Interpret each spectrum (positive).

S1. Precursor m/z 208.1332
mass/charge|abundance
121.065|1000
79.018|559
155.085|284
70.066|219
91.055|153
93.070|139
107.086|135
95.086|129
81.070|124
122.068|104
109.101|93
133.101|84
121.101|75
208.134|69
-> The ion is C12H18NO2+. It comes off at 373 s.
Peak assignments: 208.134: C12H18NO2+ precursor; 155.085: C12H11+ loss of 2 H2O + NH3; 121.065: C8H9O+ loss of C4H9NO; 109.101: C8H13+ loss of C4H5NO2; 107.086: C8H11+; 95.086: C7H11+; 93.070: C7H9+; 91.055: C7H7+; 81.070: C6H9+; 79.018: C5H3O+

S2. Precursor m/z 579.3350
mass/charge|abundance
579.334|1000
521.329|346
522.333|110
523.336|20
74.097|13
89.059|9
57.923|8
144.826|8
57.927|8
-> Likely formula C26H52O12 ([M+Na]+, ion C26H52NaO12+). This ion alone may not settle the call. It comes off at 375 s.
Peak assignments: 579.334: C26H52NaO12+ precursor; 521.329: C24H50NaO10+ loss of C2H2O2

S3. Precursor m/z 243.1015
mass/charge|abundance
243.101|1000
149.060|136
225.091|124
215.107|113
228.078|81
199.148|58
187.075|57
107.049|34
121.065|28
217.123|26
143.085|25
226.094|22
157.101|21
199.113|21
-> The ion is C15H15O3+. It comes off at 375 s.
Peak assignments: 243.101: C15H15O3+ precursor; 228.078: C14H12O3+•; 225.091: C15H13O2+ loss of H2O; 215.107: C14H15O2+ loss of CO; 187.075: C12H11O2+ loss of C3H4O; 157.101: C12H13+ loss of C3H2O3; 149.060: C9H9O2+ loss of C6H6O; 143.085: C11H11+; 121.065: C8H9O+; 107.049: C7H7O+

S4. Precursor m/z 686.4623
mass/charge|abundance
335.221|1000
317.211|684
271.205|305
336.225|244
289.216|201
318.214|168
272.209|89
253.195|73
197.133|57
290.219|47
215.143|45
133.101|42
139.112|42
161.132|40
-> The ion is C40H64NO8+. This ion alone may not settle the call. It comes off at 375 s.
Peak assignments: 335.221: C20H31O4+; 317.211: C20H29O3+; 289.216: C19H29O2+; 271.205: C19H27O+; 253.195: C19H25+; 215.143: C15H19O+; 197.133: C15H17+; 161.132: C12H17+; 139.112: C9H15O+

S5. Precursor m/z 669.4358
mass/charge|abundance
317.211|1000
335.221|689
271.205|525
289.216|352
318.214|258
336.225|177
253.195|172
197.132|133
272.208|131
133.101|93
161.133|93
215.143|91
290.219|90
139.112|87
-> The ion is C40H61O8+. It comes off at 375 s.
Peak assignments: 335.221: C20H31O4+; 317.211: C20H29O3+; 289.216: C19H29O2+; 271.205: C19H27O+; 253.195: C19H25+; 215.143: C15H19O+; 197.132: C15H17+; 161.133: C12H17+; 139.112: C9H15O+

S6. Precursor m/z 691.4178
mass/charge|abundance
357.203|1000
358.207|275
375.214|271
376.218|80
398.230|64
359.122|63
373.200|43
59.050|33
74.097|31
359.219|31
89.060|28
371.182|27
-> The ion is C40H60NaO8+. It comes off at 375 s.
Peak assignments: 373.200: C20H30NaO5+; 357.203: C20H30NaO4+

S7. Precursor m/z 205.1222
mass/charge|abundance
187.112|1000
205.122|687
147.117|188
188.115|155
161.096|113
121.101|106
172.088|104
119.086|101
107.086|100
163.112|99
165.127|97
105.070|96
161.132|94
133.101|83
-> The ion is C13H17O2+. It comes off at 376 s.
Peak assignments: 205.122: C13H17O2+ precursor; 187.112: C13H15O+ loss of H2O; 172.088: C12H12O+•; 163.112: C11H15O+ loss of C2H2O; 161.132: C12H17+ loss of CO2; 161.096: C11H13O+ loss of C2H4O; 119.086: C9H11+ loss of C4H6O2; 107.086: C8H11+ loss of C5H6O2; 105.070: C8H9+

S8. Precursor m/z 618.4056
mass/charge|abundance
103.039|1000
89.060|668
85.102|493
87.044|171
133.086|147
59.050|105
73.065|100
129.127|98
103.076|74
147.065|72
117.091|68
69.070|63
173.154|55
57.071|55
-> Likely formula C28H56O13 ([M+NH4]+, ion C28H60NO13+). It comes off at 376 s.
Candidates for C28H56O13 [M+NH4]+, with the chance of each: 0.05 CCOCCOCCOCCOCCOCCOCCOCCOCCOCCOCCOCC(=O)OC(C)(C)C; 0.04 CCCCOCCOCCOCCOCCOCCOCCOCCOCCOCCOCCOCCOC(C)=O; 0.03 CCCCCCOCCOCCOCCOCCOCCOCCOCCOCCOCCOCCOCC(=O)O; 0.88 none of these
Peak assignments: 173.154: C10H21O2+; 147.065: C6H11O4+; 129.127: C8H17O+; 117.091: C6H13O2+; 103.076: C5H11O2+; 103.039: C4H7O3+; 89.060: C4H9O2+; 87.044: C4H7O2+; 85.102: C6H13+; 73.065: C4H9O+; 69.070: C5H9+; 59.050: C3H7O+; 57.071: C4H9+

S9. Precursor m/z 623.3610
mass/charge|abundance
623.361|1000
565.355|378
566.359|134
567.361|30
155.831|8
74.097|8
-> Likely formula C28H56O13 ([M+Na]+, ion C28H56NaO13+). This ion alone may not settle the call. It comes off at 376 s.
Peak assignments: 623.361: C28H56NaO13+ precursor; 565.355: C26H54NaO11+ loss of C2H2O2

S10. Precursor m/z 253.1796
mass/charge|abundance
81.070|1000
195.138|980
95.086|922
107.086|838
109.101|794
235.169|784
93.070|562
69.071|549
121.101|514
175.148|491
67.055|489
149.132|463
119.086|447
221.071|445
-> Likely formula C15H24O3 ([M+H]+, ion C15H25O3+). It comes off at 377 s.
Peak assignments: 235.169: C15H23O2+ loss of H2O; 195.138: C12H19O2+ loss of C3H6O; 175.148: C13H19+ loss of C2H6O3; 149.132: C11H17+; 119.086: C9H11+; 109.101: C8H13+; 107.086: C8H11+; 95.086: C7H11+; 93.070: C7H9+; 81.070: C6H9+; 69.071: C5H9+; 67.055: C5H7+

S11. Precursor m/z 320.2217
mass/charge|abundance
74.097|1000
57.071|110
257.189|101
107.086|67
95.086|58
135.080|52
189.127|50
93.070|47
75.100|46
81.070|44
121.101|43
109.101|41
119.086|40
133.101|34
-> The ion is C19H30NO3+. It comes off at 379 s.
Peak assignments: 189.127: C13H17O+; 135.080: C9H11O+; 109.101: C8H13+; 107.086: C8H11+; 95.086: C7H11+; 93.070: C7H9+; 81.070: C6H9+; 57.071: C4H9+

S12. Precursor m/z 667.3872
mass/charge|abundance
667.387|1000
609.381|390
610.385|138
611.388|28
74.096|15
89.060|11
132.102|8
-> Likely formula C30H60O14 ([M+Na]+, ion C30H60NaO14+). Class: Carboxylic acids and derivatives. This ion alone may not settle the call. It comes off at 379 s.
Peak assignments: 667.387: C30H60NaO14+ precursor; 609.381: C28H58NaO12+ loss of C2H2O2

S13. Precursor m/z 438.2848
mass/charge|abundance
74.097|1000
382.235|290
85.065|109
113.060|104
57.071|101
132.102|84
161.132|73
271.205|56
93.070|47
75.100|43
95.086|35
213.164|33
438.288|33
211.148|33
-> Best ion formula, uncertain: C24H40NO6+. It comes off at 379 s.
Peak assignments: 438.288: C24H40NO6+ precursor; 382.235: C21H34O6+•; 271.205: C19H27O+; 161.132: C12H17+; 132.102: C6H14NO2+; 113.060: C6H9O2+; 93.070: C7H9+; 85.065: C5H9O+; 74.097: C4H12N+; 57.071: C4H9+

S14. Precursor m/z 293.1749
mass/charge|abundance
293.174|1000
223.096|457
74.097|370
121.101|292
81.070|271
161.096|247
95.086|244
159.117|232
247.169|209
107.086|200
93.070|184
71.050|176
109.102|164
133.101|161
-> The ion is C17H25O4+. It comes off at 380 s.
Peak assignments: 293.174: C17H25O4+ precursor; 247.169: C16H23O2+ loss of CH2O2; 223.096: C12H15O4+ loss of C5H10; 161.096: C11H13O+; 109.102: C8H13+; 107.086: C8H11+; 95.086: C7H11+; 93.070: C7H9+; 81.070: C6H9+; 71.050: C4H7O+

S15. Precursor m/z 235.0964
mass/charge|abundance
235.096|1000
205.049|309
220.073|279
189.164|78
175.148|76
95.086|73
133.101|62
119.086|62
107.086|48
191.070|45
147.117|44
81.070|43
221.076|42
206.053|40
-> Likely formula C13H14O4 ([M+H]+, ion C13H15O4+). It comes off at 380 s.
Peak assignments: 235.096: C13H15O4+ precursor; 220.073: C12H12O4+•; 205.049: C11H9O4+ loss of C2H6; 191.070: C11H11O3+ loss of C2H4O; 119.086: C9H11+; 107.086: C8H11+; 95.086: C7H11+; 81.070: C6H9+

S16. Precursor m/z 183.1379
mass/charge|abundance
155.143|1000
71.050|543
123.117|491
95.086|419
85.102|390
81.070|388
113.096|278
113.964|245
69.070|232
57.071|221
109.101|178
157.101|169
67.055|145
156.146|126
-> The ion is C11H19O2+. It comes off at 380 s.
Peak assignments: 155.143: C10H19O+ loss of CO; 123.117: C9H15+ loss of C2H4O2; 113.096: C7H13O+ loss of C4H6O; 109.101: C8H13+ loss of C3H6O2; 95.086: C7H11+ loss of C4H8O2; 85.102: C6H13+ loss of C5H6O2; 81.070: C6H9+; 71.050: C4H7O+; 69.070: C5H9+; 67.055: C5H7+; 57.071: C4H9+

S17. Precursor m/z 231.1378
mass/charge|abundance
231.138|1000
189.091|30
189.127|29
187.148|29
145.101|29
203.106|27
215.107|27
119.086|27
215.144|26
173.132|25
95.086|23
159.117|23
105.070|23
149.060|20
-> The ion is C15H19O2+. It comes off at 382 s.
Peak assignments: 231.138: C15H19O2+ precursor; 215.107: C14H15O2+ loss of CH4; 203.106: C13H15O2+ loss of C2H4; 189.127: C13H17O+ loss of C2H2O; 189.091: C12H13O2+ loss of C3H6; 187.148: C14H19+ loss of CO2; 173.132: C13H17+ loss of C2H2O2; 149.060: C9H9O2+ loss of C6H10; 119.086: C9H11+; 105.070: C8H9+; 95.086: C7H11+

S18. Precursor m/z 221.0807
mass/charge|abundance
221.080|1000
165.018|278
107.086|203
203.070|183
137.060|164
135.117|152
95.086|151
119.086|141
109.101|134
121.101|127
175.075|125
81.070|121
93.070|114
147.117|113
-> The ion is C12H13O4+. It comes off at 382 s.
Peak assignments: 221.080: C12H13O4+ precursor; 203.070: C12H11O3+ loss of H2O; 175.075: C11H11O2+ loss of CH2O2; 165.018: C8H5O4+ loss of C4H8; 137.060: C8H9O2+ loss of C4H4O2; 119.086: C9H11+; 107.086: C8H11+; 93.070: C7H9+; 81.070: C6H9+

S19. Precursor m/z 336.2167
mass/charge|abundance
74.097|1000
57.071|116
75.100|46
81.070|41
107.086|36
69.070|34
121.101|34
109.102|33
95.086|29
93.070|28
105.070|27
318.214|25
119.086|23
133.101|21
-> The ion is C19H30NO4+. It comes off at 385 s.
Peak assignments: 81.070: C6H9+; 57.071: C4H9+

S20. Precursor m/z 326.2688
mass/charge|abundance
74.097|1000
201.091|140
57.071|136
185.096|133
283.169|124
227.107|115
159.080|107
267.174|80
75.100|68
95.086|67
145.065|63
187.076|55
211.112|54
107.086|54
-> The ion is C19H36NO3+. It comes off at 387 s.
Peak assignments: 159.080: C11H11O+; 145.065: C10H9O+; 107.086: C8H11+; 95.086: C7H11+; 74.097: C4H12N+; 57.071: C4H9+

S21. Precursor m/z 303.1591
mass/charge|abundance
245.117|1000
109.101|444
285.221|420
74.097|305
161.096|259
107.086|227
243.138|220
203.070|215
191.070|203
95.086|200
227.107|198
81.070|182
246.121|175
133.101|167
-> The ion is C18H23O4+. It comes off at 391 s.
Peak assignments: 245.117: C15H17O3+ loss of C3H6O; 243.138: C16H19O2+ loss of C2H4O2; 227.107: C15H15O2+ loss of C3H8O2; 203.070: C12H11O3+; 191.070: C11H11O3+; 161.096: C11H13O+; 109.101: C8H13+; 107.086: C8H11+; 95.086: C7H11+; 81.070: C6H9+

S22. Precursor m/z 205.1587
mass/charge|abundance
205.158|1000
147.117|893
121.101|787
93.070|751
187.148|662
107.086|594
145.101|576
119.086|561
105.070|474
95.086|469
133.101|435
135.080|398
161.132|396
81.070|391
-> The ion is C14H21O+. It comes off at 391 s.
Peak assignments: 205.158: C14H21O+ precursor; 187.148: C14H19+ loss of H2O; 161.132: C12H17+ loss of C2H4O; 135.080: C9H11O+ loss of C5H10; 119.086: C9H11+ loss of C5H10O; 107.086: C8H11+ loss of C6H10O; 105.070: C8H9+; 95.086: C7H11+; 93.070: C7H9+; 81.070: C6H9+

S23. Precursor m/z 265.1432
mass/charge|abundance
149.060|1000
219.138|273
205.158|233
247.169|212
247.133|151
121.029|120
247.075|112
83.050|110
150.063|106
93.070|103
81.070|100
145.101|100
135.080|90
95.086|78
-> The ion is C15H21O4+. It comes off at 392 s.
Peak assignments: 247.133: C15H19O3+ loss of H2O; 219.138: C14H19O2+ loss of CH2O2; 149.060: C9H9O2+; 135.080: C9H11O+; 121.029: C7H5O2+; 95.086: C7H11+; 93.070: C7H9+; 83.050: C5H7O+; 81.070: C6H9+

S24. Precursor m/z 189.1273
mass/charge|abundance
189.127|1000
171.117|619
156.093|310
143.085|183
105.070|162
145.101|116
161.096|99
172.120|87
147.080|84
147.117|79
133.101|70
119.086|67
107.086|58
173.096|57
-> The ion is C13H17O+. It comes off at 393 s.
Peak assignments: 189.127: C13H17O+ precursor; 173.096: C12H13O+ loss of CH4; 171.117: C13H15+ loss of H2O; 161.096: C11H13O+ loss of C2H4; 156.093: C12H12+•; 147.080: C10H11O+ loss of C3H6; 143.085: C11H11+ loss of C2H6O; 119.086: C9H11+ loss of C4H6O; 107.086: C8H11+ loss of C5H6O; 105.070: C8H9+ loss of C5H8O

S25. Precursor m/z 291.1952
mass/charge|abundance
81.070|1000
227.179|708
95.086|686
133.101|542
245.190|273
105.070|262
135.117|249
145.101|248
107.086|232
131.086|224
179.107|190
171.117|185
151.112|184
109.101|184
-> The ion is C18H27O3+. It comes off at 393 s.
Peak assignments: 245.190: C17H25O+ loss of CH2O2; 227.179: C17H23+ loss of CH2O2 + H2O; 179.107: C11H15O2+; 171.117: C13H15+; 151.112: C10H15O+; 135.117: C10H15+; 109.101: C8H13+; 107.086: C8H11+; 105.070: C8H9+; 95.086: C7H11+; 81.070: C6H9+

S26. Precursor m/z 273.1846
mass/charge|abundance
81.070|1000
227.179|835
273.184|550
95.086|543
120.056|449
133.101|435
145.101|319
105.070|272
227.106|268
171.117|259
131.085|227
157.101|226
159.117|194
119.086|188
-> The ion is C18H25O2+. It comes off at 394 s.
Peak assignments: 273.184: C18H25O2+ precursor; 227.179: C17H23+ loss of CH2O2; 171.117: C13H15+; 157.101: C12H13+; 119.086: C9H11+; 105.070: C8H9+; 95.086: C7H11+; 81.070: C6H9+

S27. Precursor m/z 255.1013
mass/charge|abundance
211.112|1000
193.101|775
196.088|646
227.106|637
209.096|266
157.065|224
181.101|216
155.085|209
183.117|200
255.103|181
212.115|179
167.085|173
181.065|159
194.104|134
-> The ion is C16H15O3+. It comes off at 394 s.
Peak assignments: 255.103: C16H15O3+ precursor; 227.106: C15H15O2+ loss of CO; 211.112: C15H15O+ loss of CO2; 209.096: C15H13O+ loss of CH2O2; 196.088: C14H12O+•; 193.101: C15H13+ loss of CH2O3; 183.117: C14H15+ loss of C2O3; 181.101: C14H13+ loss of C2H2O3; 181.065: C13H9O+ loss of C3H6O2; 167.085: C13H11+ loss of C3H4O3; 157.065: C11H9O+ loss of C5H6O2; 155.085: C12H11+

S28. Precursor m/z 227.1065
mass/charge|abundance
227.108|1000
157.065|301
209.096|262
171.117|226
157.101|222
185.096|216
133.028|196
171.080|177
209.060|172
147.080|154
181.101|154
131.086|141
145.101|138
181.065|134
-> The ion is C15H15O2+. Possibly an in-source product of S26. It comes off at 395 s.
Peak assignments: 227.108: C15H15O2+ precursor; 209.096: C15H13O+ loss of H2O; 185.096: C13H13O+ loss of C2H2O; 181.101: C14H13+ loss of CH2O2; 181.065: C13H9O+ loss of C2H6O; 171.117: C13H15+ loss of C2O2; 171.080: C12H11O+ loss of C3H4O; 157.101: C12H13+ loss of C3H2O2; 157.065: C11H9O+ loss of C4H6O; 147.080: C10H11O+ loss of C5H4O; 133.028: C8H5O2+ loss of C7H10

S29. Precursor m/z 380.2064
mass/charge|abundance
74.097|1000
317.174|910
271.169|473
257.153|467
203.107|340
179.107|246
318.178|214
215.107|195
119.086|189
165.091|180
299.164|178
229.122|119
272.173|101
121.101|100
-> The ion is C20H30NO6+. It comes off at 395 s.
Peak assignments: 317.174: C19H25O4+ loss of CH5NO2; 299.164: C19H23O3+ loss of CH7NO3; 271.169: C18H23O2+; 257.153: C17H21O2+; 229.122: C15H17O2+; 215.107: C14H15O2+; 203.107: C13H15O2+; 179.107: C11H15O2+; 165.091: C10H13O2+; 119.086: C9H11+

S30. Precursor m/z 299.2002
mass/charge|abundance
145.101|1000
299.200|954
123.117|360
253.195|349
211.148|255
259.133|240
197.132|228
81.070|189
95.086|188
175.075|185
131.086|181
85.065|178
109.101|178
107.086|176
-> The ion is C20H27O2+. It comes off at 396 s.
Peak assignments: 299.200: C20H27O2+ precursor; 253.195: C19H25+ loss of CH2O2; 211.148: C16H19+ loss of C4H8O2; 197.132: C15H17+; 175.075: C11H11O2+; 123.117: C9H15+; 109.101: C8H13+; 107.086: C8H11+; 95.086: C7H11+; 85.065: C5H9O+; 81.070: C6H9+

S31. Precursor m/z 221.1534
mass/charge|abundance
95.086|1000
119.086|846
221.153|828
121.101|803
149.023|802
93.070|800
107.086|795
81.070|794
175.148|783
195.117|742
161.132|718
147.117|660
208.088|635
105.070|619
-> The ion is C14H21O2+. It comes off at 396 s.
Peak assignments: 221.153: C14H21O2+ precursor; 175.148: C13H19+ loss of CH2O2; 161.132: C12H17+ loss of C2H4O2; 119.086: C9H11+; 107.086: C8H11+; 105.070: C8H9+; 95.086: C7H11+; 93.070: C7H9+; 81.070: C6H9+

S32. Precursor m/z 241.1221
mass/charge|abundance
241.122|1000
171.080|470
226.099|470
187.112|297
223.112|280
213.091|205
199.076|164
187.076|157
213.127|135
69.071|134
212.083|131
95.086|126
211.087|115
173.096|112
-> The ion is C16H17O2+. It comes off at 398 s.
Peak assignments: 241.122: C16H17O2+ precursor; 226.099: C15H14O2+•; 223.112: C16H15O+ loss of H2O; 213.127: C15H17O+ loss of CO; 213.091: C14H13O2+ loss of C2H4; 212.083: C14H12O2+•; 199.076: C13H11O2+ loss of C3H6; 187.112: C13H15O+ loss of C3H2O; 187.076: C12H11O2+ loss of C4H6; 173.096: C12H13O+ loss of C4H4O; 171.080: C12H11O+ loss of C4H6O; 95.086: C7H11+; 69.071: C5H9+

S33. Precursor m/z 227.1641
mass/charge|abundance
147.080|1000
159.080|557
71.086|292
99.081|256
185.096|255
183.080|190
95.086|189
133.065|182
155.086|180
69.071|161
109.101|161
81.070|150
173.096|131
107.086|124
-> The ion is C13H23O3+. It comes off at 402 s.
Peak assignments: 147.080: C10H11O+ loss of C3H12O2; 109.101: C8H13+; 107.086: C8H11+; 99.081: C6H11O+; 95.086: C7H11+; 81.070: C6H9+; 71.086: C5H11+; 69.071: C5H9+

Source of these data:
Source given for the study: environmental samples
Instrument: Q Exactive HF
Preparation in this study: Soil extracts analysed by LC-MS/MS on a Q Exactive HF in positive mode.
Material: forest soil
Setting: forest
Method: positive mode LC-MS/MS, Q Exactive HF
Data set: Tuebingen Forest Soil Meta-Metabolome
Keywords: Soil, Meta-Metabolome
Accession: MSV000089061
